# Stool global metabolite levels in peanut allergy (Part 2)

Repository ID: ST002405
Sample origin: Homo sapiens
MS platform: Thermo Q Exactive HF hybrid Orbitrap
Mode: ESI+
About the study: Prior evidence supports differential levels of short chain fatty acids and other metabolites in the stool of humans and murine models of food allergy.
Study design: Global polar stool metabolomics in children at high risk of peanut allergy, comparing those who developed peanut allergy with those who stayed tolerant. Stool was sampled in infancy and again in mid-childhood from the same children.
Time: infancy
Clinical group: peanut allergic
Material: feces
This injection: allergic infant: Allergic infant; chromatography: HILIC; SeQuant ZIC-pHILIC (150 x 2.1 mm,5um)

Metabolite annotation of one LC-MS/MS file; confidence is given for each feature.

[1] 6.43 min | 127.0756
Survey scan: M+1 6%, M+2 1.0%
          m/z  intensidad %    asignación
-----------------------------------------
      81.0706           100       C6H9+
     127.0755            19 C7H11O2+ precursor
     109.0652            12      C7H9O+
      79.0550             9       C6H7+
      67.0551             2
Annotation?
C7H11O2+; most likely C7H10O2 as [M+H]+. No structure assigned.
Structure candidates for C7H10O2 [M+H]+, most likely first: 30% CC1CC(C)C(=O)C1=O; 11% 1-Cyclohexene-1-carboxylic acid, O=C(O)C1=CCCCC1; 5% 3,4-Dimethyl-1,2-cyclopentanedione, CC1CC(=O)C(=O)C1C; 5% 3-Methyl-1,2-cyclohexanedione, CC1CCCC(=O)C1=O; 3% 3,3-dimethylcyclopentane-1,2-dione, CC1(C)CCC(=O)C1=O; 46% not listed

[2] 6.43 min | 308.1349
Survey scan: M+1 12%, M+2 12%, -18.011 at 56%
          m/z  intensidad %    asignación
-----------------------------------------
     273.0969           100   C12H17O7+
     127.0393            91     C6H7O3+
      69.0343            81      C4H5O+
     109.0288            75     C6H5O2+
     129.0548            75     C6H9O3+
     111.0445            71     C6H7O2+
     175.0601            58    C7H11O5+
      81.0342            58      C5H5O+
     165.0760            36    C6H13O5+
      83.0498            35      C5H7O+
     147.0651            23    C6H11O4+
     255.0867            23   C12H15O6+
      85.0289            21     C4H5O2+
      99.0446            16     C5H7O2+
      53.0396            13       C4H5+
      57.0344            11      C3H5O+
     237.0754            11   C12H13O5+
      55.0552            11       C4H7+
     157.0498             6     C7H9O4+
      87.0447             5     C4H7O2+
     193.0707             5    C7H13O6+
      71.0500             4      C4H7O+
     181.0853             4   C10H13O3+
     125.0237             4     C6H5O3+
      95.0499             4      C6H7O+
     227.0914             4   C11H15O5+
     191.0699             4   C11H11O3+
     149.0601             4
      61.0293             4
      55.0189             4
      91.0395             3
      86.0556             3
     107.8812             3
     113.0602             3
      77.9430             3
     181.0503             3
What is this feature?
C12H22NO8+; most likely C12H18O8 as [M+NH4]+. No structure assigned.

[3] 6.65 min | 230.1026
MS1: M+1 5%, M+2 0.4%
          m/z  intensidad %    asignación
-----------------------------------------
     194.0815           100  C10H12NO3+
      86.0608            55     C4H8NO+
     212.0920            54  C10H14NO4+
     182.0815            52   C9H12NO3+
      98.0607            47     C5H8NO+
     230.1026            37 C10H16NO5+ precursor
      97.0291            22     C5H5O2+
      69.0343            12      C4H5O+
      70.0660             9      C4H8N+
     109.0287             6     C6H5O2+
      81.0342             4
     110.0608             3
     176.0706             1
     164.0709             1
     212.1159             1
Best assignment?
Ion formula C10H16NO5+; adduct and structure open.

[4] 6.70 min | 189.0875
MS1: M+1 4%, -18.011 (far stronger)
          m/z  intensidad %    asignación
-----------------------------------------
     147.0765           100  C5H11N2O3+
     143.1180            82
     130.0501            67    C5H8NO3+
     132.1021            55
      86.0972            52     C5H12N+
     129.0661            49   C5H9N2O2+
     101.0716            41    C4H9N2O+
      59.0613            25     C2H7N2+
      83.0611            23     C4H7N2+
     143.0817            20  C6H11N2O2+
      88.0398            19    C3H6NO2+
      84.0451            18     C4H6NO+
     189.0894            16 C7H13N2O4+ precursor
     141.0741            16
     171.0774            13  C7H11N2O3+
      82.0376            13
     153.0738            10
     111.0644             9
      81.0340             5      C5H5O+
      75.0561             5    C2H7N2O+
     114.0551             5    C5H8NO2+
     112.0397             5    C5H6NO2+
      56.0504             4      C3H6N+
      69.0707             4       C5H9+
      60.0454             3
     161.0608             3
      86.0627             3
      58.9357             3
     111.0441             3
      85.9874             3
      86.1211             3
      86.0166             3
      85.9928             3
What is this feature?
C7H13N2O4+; most likely C7H12N2O4 as [M+H]+. No structure assigned. Likely class: Carboxylic acids and derivatives.

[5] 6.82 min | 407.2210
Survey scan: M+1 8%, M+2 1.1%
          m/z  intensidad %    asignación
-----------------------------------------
     407.2214           100 C18H35N2O6S+ precursor
      85.0291            42     C4H5O2+
     227.1279            20   C12H19O4+
     125.0963             6     C8H13O+
      60.0817             4     C3H10N+
     144.1019             4   C7H14NO2+
     130.0864             3   C6H12NO2+
      84.0814             2     C5H10N+
      55.0551             2       C4H7+
      55.0188             2      C3H3O+
      73.0293             2
     286.2013             1
     143.1066             1
      57.0344             1
     320.1880             1
     346.2047             1
      81.0706             1
      58.0659             1
     272.1862             1
      58.9959             1
      79.0549             1
What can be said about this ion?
C18H35N2O6S+; most likely C18H34N2O6S as [M+H]+. No structure assigned.
Structure candidates for C18H34N2O6S [M+H]+, most likely first: 19% CCCCCC(CC(=O)OC(CC(=O)[O-])C[N+](C)(C)C)SCC(N)C(=O)O (in silico); 81% not listed

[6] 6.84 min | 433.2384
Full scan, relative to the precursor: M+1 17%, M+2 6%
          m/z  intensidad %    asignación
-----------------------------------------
     433.2366           100 C20H37N2O6S+ precursor
      85.0291            39     C4H5O2+
     253.1435            16   C14H21O4+
     130.0865             7   C6H12NO2+
      60.0816             6     C3H10N+
     144.1019             5   C7H14NO2+
     151.1120             5    C10H15O+
      67.0551             4       C5H7+
      81.0704             3       C6H9+
      84.0814             3     C5H10N+
     169.1224             3   C10H17O2+
     122.0276             3   C3H8NO2S+
      79.0551             2       C6H7+
      58.0661             2      C3H8N+
     298.2022             2  C16H28NO4+
      57.0344             1
     133.1017             1
     123.1175             1
     105.0704             1
     109.1017             1
     148.0968             1
      59.0739             1
     107.0864             1
     251.1279             1
     107.8761             1
      55.0552             1
      91.0551             1
Annotation?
C20H37N2O6S+; most likely C20H36N2O6S as [M+H]+. No structure assigned.
Structure candidates for C20H36N2O6S [M+H]+, most likely first: 14% CCCCCC=CC(CC(=O)OC(CC(=O)[O-])C[N+](C)(C)C)SCC(N)C(=O)O (in silico); 3% CCCCCC=CC(CC(=O)OC(CCC(=O)[O-])[N+](C)(C)C)SCC(N)C(=O)O (in silico); 83% not listed

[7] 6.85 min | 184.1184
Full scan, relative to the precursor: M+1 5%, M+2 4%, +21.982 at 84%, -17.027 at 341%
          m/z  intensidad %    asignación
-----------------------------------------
     167.0915           100    C6H15O5+
      75.0448            57     C3H7O2+
      57.0344            44      C3H5O+
      93.0553            32     C3H9O3+
     166.0499            30
     149.0807            15    C6H13O4+
     131.0707            15    C6H11O3+
     119.0706            15    C5H11O3+
     148.0396             7
      87.0446             5     C4H7O2+
     166.0861             5
     101.0601             5     C5H9O2+
      88.0399             3
     138.0550             2
     124.0754             2
      77.9715             2
      78.1109             2
      98.0609             2
      59.0499             2
      78.1002             1
      92.0502             1
      82.0657             1
     142.8487             1
     109.0527             1
      78.0718             1
      78.0570             1
     161.1844             1
      78.0629             1
Annotation?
C6H18NO5+; most likely C6H14O5 as [M+NH4]+. No structure assigned. Likely class: Glycerolipids.
Structure candidates for C6H14O5 [M+NH4]+, most likely first: 48% Diglycerol, OCC(O)COCC(O)CO; 52% not listed

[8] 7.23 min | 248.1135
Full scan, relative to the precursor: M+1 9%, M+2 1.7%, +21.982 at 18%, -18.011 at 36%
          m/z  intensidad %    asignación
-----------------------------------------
      86.0607           100     C4H8NO+
     128.0709            91   C6H10NO2+
     152.0705            37   C8H10NO2+
     248.1143            36 C10H18NO6+ precursor
     194.0813            28  C10H12NO3+
     212.0917            26  C10H14NO4+
      98.0606            25     C5H8NO+
      69.0343            22      C4H5O+
     230.1022            21  C10H16NO5+
     182.0817            18   C9H12NO3+
     164.0709            18   C9H10NO2+
     230.1403            16
      97.0289            12     C5H5O2+
     100.0763             7    C5H10NO+
      70.0660             4
      82.0659             4
     188.0716             3
      85.0290             3
      58.9359             2
     109.0290             2
     152.8209             2
     124.0770             2
      85.9906             2
      86.0966             2
     104.0176             2
      85.9521             2
      85.9729             2
      71.0499             2
     107.8770             2
     135.9485             2
      85.9277             2
      57.9881             2
     135.8984             2
     131.9780             2
      84.0812             2
     131.0163             2
Which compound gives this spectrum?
C10H18NO6+; most likely C10H17NO6 as [M+H]+. No structure assigned.
Structure candidates for C10H17NO6 [M+H]+, most likely first: 12% O=C1CCCN1C1OC(CO)C(O)C(O)C1O (in silico); 5% 1-[(2,3,4,5-tetrahydroxyoxan-2-yl)methyl]pyrrolidin-2-one, O=C1CCCN1CC1(O)OCC(O)C(O)C1O; 83% not listed

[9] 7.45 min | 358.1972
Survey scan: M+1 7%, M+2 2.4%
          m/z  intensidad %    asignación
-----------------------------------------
     227.1026           100 C10H15N2O4+
     132.1021            61   C6H14NO2+
      86.0971            31     C5H12N+
      70.0659            20      C4H8N+
      84.0451            19     C4H6NO+
     116.0709            18   C5H10NO2+
     209.0925             5 C10H13N2O3+
     358.1960             4 C16H28N3O6+ precursor
     181.0972             3
     323.0973             2
      56.0502             2
What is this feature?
C16H28N3O6+; most likely C16H27N3O6 as [M+H]+. No structure assigned. Likely class: Carboxylic acids and derivatives.

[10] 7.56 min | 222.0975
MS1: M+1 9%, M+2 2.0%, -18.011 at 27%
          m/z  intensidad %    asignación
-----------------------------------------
     126.0553           100    C6H8NO2+
     186.0762            66   C8H12NO4+
     204.0867            23   C8H14NO5+
     176.0904            13
      98.0608             8     C5H8NO+
     108.0452             8     C6H6NO+
     131.0692             7
      70.0660             6      C4H8N+
     181.0973             6
     222.0961             3 C8H16NO6+ precursor
      97.0291             3
      85.0293             3
     158.0806             3
     187.0603             3
     159.0648             3
     144.0656             3
     107.8844             3
      84.0451             2
      80.0503             2
      58.9388             2
      55.0553             2
      81.0342             2
      74.9202             2
     130.0656             2
     133.0483             2
      77.9442             2
      81.8825             2
      74.0775             1
     108.9089             1
     105.0461             1
      74.9902             1
      68.9538             1
What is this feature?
C8H16NO6+; most likely C8H15NO6 as [M+H]+. No structure assigned.

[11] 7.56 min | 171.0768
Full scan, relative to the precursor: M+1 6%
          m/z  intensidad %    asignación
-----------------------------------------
     130.0501           100    C5H8NO3+
      84.0451            76     C4H6NO+
      56.0504             6      C3H6N+
     171.0770             4 C7H11N2O3+ precursor
     125.1075             2
      89.0716             2
      72.0454             1
     125.0711             1
Which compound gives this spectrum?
Ion formula C7H11N2O3+; adduct and structure open.

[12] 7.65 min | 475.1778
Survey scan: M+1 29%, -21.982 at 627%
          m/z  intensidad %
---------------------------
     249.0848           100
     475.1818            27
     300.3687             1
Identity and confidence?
Ion formula C20H28N4NaO8+; adduct and structure open. Another ion of the same compound would help confirm this.

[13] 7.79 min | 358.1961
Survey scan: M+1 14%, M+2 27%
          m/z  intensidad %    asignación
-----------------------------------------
     227.1027           100 C10H15N2O4+
     132.1021            68   C6H14NO2+
      86.0971            31     C5H12N+
     116.0709            20   C5H10NO2+
      84.0451            19     C4H6NO+
      70.0659            17      C4H8N+
     209.0921             6 C10H13N2O3+
     358.1952             3 C16H28N3O6+ precursor
     181.0976             3
     229.1082             1
What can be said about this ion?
C16H28N3O6+; most likely C16H27N3O6 as [M+H]+. No structure assigned. Likely class: Carboxylic acids and derivatives.

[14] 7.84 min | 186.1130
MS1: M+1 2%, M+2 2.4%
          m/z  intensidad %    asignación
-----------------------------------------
     186.1126           100 C9H16NO3+ precursor
     126.0916             9    C7H12NO+
      67.0551             8       C5H7+
      95.0497             5      C6H7O+
     168.1018             5   C9H14NO2+
     126.0552             3    C6H8NO2+
     122.0602             2     C7H8NO+
     138.0555             1    C7H8NO2+
      71.0499             1      C4H7O+
      56.0505             1      C3H6N+
      74.0609             1     C3H8NO+
     144.0657             1   C6H10NO3+
     168.0653             1
      70.0660             1      C4H8N+
      80.0501             1      C5H6N+
      98.0604             1     C5H8NO+
      84.0448             1     C4H6NO+
Identity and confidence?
Ion formula C9H16NO3+; adduct and structure open.

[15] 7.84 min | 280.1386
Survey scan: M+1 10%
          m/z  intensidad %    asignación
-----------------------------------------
     262.1288           100  C11H20NO6+
     244.1183            32  C11H18NO5+
     216.1234            21  C10H18NO4+
     280.1404            18 C11H22NO7+ precursor
      72.0816            11     C4H10N+
     234.1339            11  C10H20NO5+
     196.0972             9  C10H14NO3+
     118.0867             8   C5H12NO2+
      84.0816             6
     130.0867             5
      55.0552             4
      87.0323             3
     198.1137             3  C10H16NO3+
      85.0288             3     C4H5O2+
     112.0398             3
      69.0341             2
      97.0290             2     C5H5O2+
     150.0915             2    C9H12NO+
     127.0391             2     C6H7O3+
     114.0918             1    C6H12NO+
     102.0922             1
      82.0660             1
      81.0344             1
      86.0970             1     C5H12N+
Which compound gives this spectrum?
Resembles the [M+H]+ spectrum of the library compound (CC(C)CC(NC(C=O)C(O)C(O)C(O)CO)C(=O)O, m/z 294.1547); the precursor differs by -CH2. So [M+H]+ of C11H21NO7. Treat the relationship as a lead only.

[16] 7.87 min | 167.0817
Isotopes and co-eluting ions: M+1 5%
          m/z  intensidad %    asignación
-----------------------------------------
     167.0821           100 C8H11N2O2+ precursor
      96.0450            52     C5H6NO+
      72.0452            43     C3H6NO+
      97.0401             9    C4H5N2O+
      96.0557             8
      69.0456             7     C3H5N2+
     124.0512             5
     121.0658             2
     121.0844             2
      78.8856             2
      94.0407             2
      75.0448             1
     153.1451             1
      79.0549             1
      77.9412             1
      78.9362             1
     107.8779             1
      57.0343             1
      81.0455             1
     121.0514             1
Annotation?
Ion formula probably C8H11N2O2+.

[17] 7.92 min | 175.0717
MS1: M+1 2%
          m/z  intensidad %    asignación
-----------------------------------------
     175.0716           100 C6H11N2O4+ precursor
      61.0406            35
     115.0394            28     C5H7O3+
      97.0290            20     C5H5O2+
      85.0292            17     C4H5O2+
     129.1025             9
      72.0816             8     C4H10N+
     118.0866             7
      70.0295             4     C3H4NO+
      71.0136             4     C3H3O2+
      69.0344             4      C4H5O+
     114.0551             1
     127.0505             1
      57.0344             1
     107.8737             1
     157.0609             1
      96.0450             1
     132.0662             1
      77.9415             1
      55.0551             1
Identity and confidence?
C6H11N2O4+; most likely C6H10N2O4 as [M+H]+. No structure assigned.
Structure candidates for C6H10N2O4 [M+H]+, most likely first: 9% NC1=NC2OCC(O)C(O)C2O1; 9% NC1=NC2OC(CO)C(O)C2O1; 8% NC1=NC2OCC(O)(CO)C2O1; 74% not listed

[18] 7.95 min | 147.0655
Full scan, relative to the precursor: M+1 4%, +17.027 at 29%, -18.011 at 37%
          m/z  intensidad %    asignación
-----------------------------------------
      83.0499           100      C5H7O+
      81.0342            86      C5H5O+
     101.0603            62     C5H9O2+
      55.0552            46       C4H7+
     123.9647            39
     111.0445            19     C6H7O2+
      85.0293            16     C4H5O2+
      64.9283            15
     130.0495            13
     141.9466            13
     131.1129            12
      77.9433            11
      86.0010            10
Annotation?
C6H11O4+; most likely C6H10O4 as [M+H]+. No structure assigned.
